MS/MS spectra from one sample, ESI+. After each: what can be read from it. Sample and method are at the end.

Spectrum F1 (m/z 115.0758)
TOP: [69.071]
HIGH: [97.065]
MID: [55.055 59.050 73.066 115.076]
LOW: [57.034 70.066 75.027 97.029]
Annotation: Ion formula C6H11O2+; adduct and structure open. Class: Lactones. Observed at 14.7 min.
Fragment ions: 115.076 C6H11O2+ (precursor) | 97.065 C6H9O+ loss of H2O | 73.066 C4H9O+ loss of C2H2O | 69.071 C5H9+ loss of CH2O2 | 59.050 C3H7O+ loss of C3H4O | 55.055 C4H7+ loss of C2H4O2

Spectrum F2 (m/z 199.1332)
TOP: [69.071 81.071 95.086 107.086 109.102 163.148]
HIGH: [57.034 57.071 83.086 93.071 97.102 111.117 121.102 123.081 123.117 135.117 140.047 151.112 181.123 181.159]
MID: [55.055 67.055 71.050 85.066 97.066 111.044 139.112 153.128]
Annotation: Ion formula C11H19O3+; adduct and structure open. Observed at 14.7 min.
Fragment ions: 181.123 C11H17O2+ loss of H2O | 153.128 C10H17O+ loss of CH2O2 | 151.112 C10H15O+ loss of CH4O2 | 139.112 C9H15O+ loss of C2H4O2 | 135.117 C10H15+ loss of CH2O2 + H2O | 123.117 C9H15+ loss of C2H4O3 | 123.081 C8H11O+ loss of C3H8O2 | 121.102 C9H13+ loss of C2H6O3 | 111.117 C8H15+ loss of C3H4O3 | 111.044 C6H7O2+ loss of C5H12O | 109.102 C8H13+ loss of C3H6O3 | 107.086 C8H11+ loss of C3H8O3 | 97.102 C7H13+ | 97.066 C6H9O+ | 95.086 C7H11+ | 93.071 C7H9+ | 85.066 C5H9O+ | 83.086 C6H11+ | 81.071 C6H9+ | 71.050 C4H7O+ | 69.071 C5H9+ | 67.055 C5H7+ | 57.071 C4H9+ | 57.034 C3H5O+ | 55.055 C4H7+

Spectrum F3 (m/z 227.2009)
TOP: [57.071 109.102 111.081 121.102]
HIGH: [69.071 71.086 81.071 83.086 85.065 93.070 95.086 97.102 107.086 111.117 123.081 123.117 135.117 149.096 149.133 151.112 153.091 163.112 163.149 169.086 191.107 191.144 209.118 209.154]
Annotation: Ion C14H27O2+, likely [M+H]+ of C14H26O2; structure open. Class: Fatty Acyls. Observed at 14.7 min.
Fragment ions: 163.149 C12H19+ loss of C2H8O2 | 149.133 C11H17+ loss of C3H10O2 | 123.117 C9H15+ | 123.081 C8H11O+ | 121.102 C9H13+ | 111.117 C8H15+ | 111.081 C7H11O+ | 109.102 C8H13+ | 107.086 C8H11+ | 97.102 C7H13+ | 95.086 C7H11+ | 93.070 C7H9+ | 85.065 C5H9O+ | 83.086 C6H11+ | 81.071 C6H9+ | 71.086 C5H11+ | 69.071 C5H9+ | 57.071 C4H9+

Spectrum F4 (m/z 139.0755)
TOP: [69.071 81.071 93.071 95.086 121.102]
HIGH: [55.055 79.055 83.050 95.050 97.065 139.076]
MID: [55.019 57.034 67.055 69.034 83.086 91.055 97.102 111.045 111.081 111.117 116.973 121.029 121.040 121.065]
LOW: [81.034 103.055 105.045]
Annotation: Ion C8H11O2+, likely [M+H]+ of C8H10O2; structure open. Observed at 14.7 min.
Fragment ions: 139.076 C8H11O2+ (precursor) | 121.065 C8H9O+ loss of H2O | 111.081 C7H11O+ loss of CO | 111.045 C6H7O2+ loss of C2H4 | 103.055 C8H7+ loss of 2 H2O | 97.065 C6H9O+ loss of C2H2O | 95.086 C7H11+ loss of CO2 | 95.050 C6H7O+ loss of C2H4O | 93.071 C7H9+ loss of CH2O2 | 91.055 C7H7+ loss of CH4O2 | 83.086 C6H11+ loss of C2O2 | 83.050 C5H7O+ loss of C3H4O | 81.071 C6H9+ loss of C2H2O2 | 81.034 C5H5O+ loss of C3H6O | 79.055 C6H7+ loss of C2H4O2 | 69.071 C5H9+ loss of C3H2O2 | 69.034 C4H5O+ loss of C4H6O | 67.055 C5H7+ loss of C3H4O2 | 57.034 C3H5O+ loss of C5H6O | 55.055 C4H7+ loss of C4H4O2 | 55.019 C3H3O+ loss of C5H8O

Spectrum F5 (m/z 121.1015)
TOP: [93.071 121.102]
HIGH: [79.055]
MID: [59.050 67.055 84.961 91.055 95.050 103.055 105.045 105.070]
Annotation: Ion formula C9H13+; adduct and structure open. Observed at 14.7 min.
Chance of each structure for C9H14O [M+H-H2O]+: 2-methylocta-3,5,7-trien-2-ol, C=CC=CC=CC(C)(C)O 13% | nona-3,5,7-trien-2-ol, CC=CC=CC=CC(C)O 9% | 2,6-dimethylhept-5-en-3-yn-2-ol, CC(C)=CC#CC(C)(C)O 4% | none of these 74%
Fragment ions: 121.102 C9H13+ (precursor) | 105.070 C8H9+ loss of CH4 | 93.071 C7H9+ loss of C2H4 | 91.055 C7H7+ loss of C2H6 | 79.055 C6H7+ loss of C3H6 | 67.055 C5H7+ loss of C4H6

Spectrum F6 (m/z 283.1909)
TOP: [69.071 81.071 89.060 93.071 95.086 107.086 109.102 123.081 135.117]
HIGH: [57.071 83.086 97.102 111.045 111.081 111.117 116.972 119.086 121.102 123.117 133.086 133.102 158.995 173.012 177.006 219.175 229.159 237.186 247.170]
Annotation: Ion C16H27O4+, likely [M+H]+ of C16H26O4; structure open. Observed at 14.6 min.
Fragment ions: 247.170 C16H23O2+ loss of 2 H2O | 237.186 C15H25O2+ loss of CH2O2 | 229.159 C16H21O+ loss of 3 H2O | 219.175 C15H23O+ loss of CH2O2 + H2O | 135.117 C10H15+ | 133.102 C10H13+ | 123.117 C9H15+ | 123.081 C8H11O+ | 121.102 C9H13+ | 119.086 C9H11+ | 111.117 C8H15+ | 111.081 C7H11O+ | 111.045 C6H7O2+ | 109.102 C8H13+ | 107.086 C8H11+ | 97.102 C7H13+ | 95.086 C7H11+ | 93.071 C7H9+ | 83.086 C6H11+ | 81.071 C6H9+ | 69.071 C5H9+ | 57.071 C4H9+

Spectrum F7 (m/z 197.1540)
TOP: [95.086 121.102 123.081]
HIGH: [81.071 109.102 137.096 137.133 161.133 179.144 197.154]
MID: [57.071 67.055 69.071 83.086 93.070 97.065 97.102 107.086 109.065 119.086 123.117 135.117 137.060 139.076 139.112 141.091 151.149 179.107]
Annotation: Ion formula C12H21O2+; adduct and structure open. Observed at 14.6 min.
Fragment ions: 197.154 C12H21O2+ (precursor) | 179.144 C12H19O+ loss of H2O | 161.133 C12H17+ loss of 2 H2O | 151.149 C11H19+ loss of CH2O2 | 141.091 C8H13O2+ loss of C4H8 | 139.112 C9H15O+ loss of C3H6O | 139.076 C8H11O2+ loss of C4H10 | 137.133 C10H17+ loss of C2H4O2 | 137.096 C9H13O+ loss of C3H8O | 135.117 C10H15+ loss of C2H6O2 | 123.117 C9H15+ loss of C3H6O2 | 123.081 C8H11O+ loss of C4H10O | 121.102 C9H13+ loss of C3H8O2 | 119.086 C9H11+ loss of C3H10O2 | 109.102 C8H13+ loss of C4H8O2 | 109.065 C7H9O+ loss of C5H12O | 107.086 C8H11+ loss of C4H10O2 | 97.102 C7H13+ | 97.065 C6H9O+ | 95.086 C7H11+ | 93.070 C7H9+ | 83.086 C6H11+ | 81.071 C6H9+ | 69.071 C5H9+ | 67.055 C5H7+ | 57.071 C4H9+

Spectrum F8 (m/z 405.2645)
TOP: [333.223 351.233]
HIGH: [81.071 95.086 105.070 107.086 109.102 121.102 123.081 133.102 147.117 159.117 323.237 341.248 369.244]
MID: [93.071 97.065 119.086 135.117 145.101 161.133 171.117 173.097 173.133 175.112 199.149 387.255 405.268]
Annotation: Ion C24H37O5+, likely [M+H]+ of C24H36O5; structure open. Class: Steroids and steroid derivatives. Observed at 14.6 min.
Chance of each structure for C24H36O5 [M+H]+: 6,7-diketolithocholic acid, CC(CCC(=O)O)C1CCC2C3C(=O)C(=O)C4CC(O)CCC4(C)C3CCC12C 12% | 2beta,3beta-Dihydroxy-6-oxo-5alpha-chol-7-en-24-oic acid, CC(CCC(=O)O)C1CCC2C3=CC(=O)C4CC(O)C(O)CC4(C)C3CCC21C 6% | 3alpha-Hydroxy-1,7-dioxo-5beta-cholan-24-oic Acid, CC(CCC(=O)O)C1CCC2C3C(=O)CC4CC(O)CC(=O)C4(C)C3CCC12C 4% | none of these 78%
Fragment ions: 405.268 C24H37O5+ (precursor) | 387.255 C24H35O4+ loss of H2O | 369.244 C24H33O3+ loss of 2 H2O | 351.233 C24H31O2+ loss of 3 H2O | 341.248 C23H33O2+ loss of CH2O2 + H2O | 333.223 C24H29O+ loss of H8O4 | 323.237 C23H31O+ loss of CH6O4 | 199.149 C15H19+ | 175.112 C12H15O+ | 173.133 C13H17+ | 173.097 C12H13O+ | 161.133 C12H17+ | 159.117 C12H15+ | 147.117 C11H15+ | 145.101 C11H13+ | 135.117 C10H15+ | 133.102 C10H13+ | 123.081 C8H11O+ | 121.102 C9H13+ | 119.086 C9H11+ | 109.102 C8H13+ | 107.086 C8H11+ | 105.070 C8H9+ | 97.065 C6H9O+ | 95.086 C7H11+ | 93.071 C7H9+ | 81.071 C6H9+

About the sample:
Organism or sample type: Mus musculus
Mass spectrometer: Q-Exactive
Study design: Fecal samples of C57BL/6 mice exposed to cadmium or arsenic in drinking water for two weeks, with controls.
Material: feces
Strain: C57BL/6
Method: nanoLC Q-Exactive positive DDA
Time: 2 weeks exposure
Medium: drinking water
Project: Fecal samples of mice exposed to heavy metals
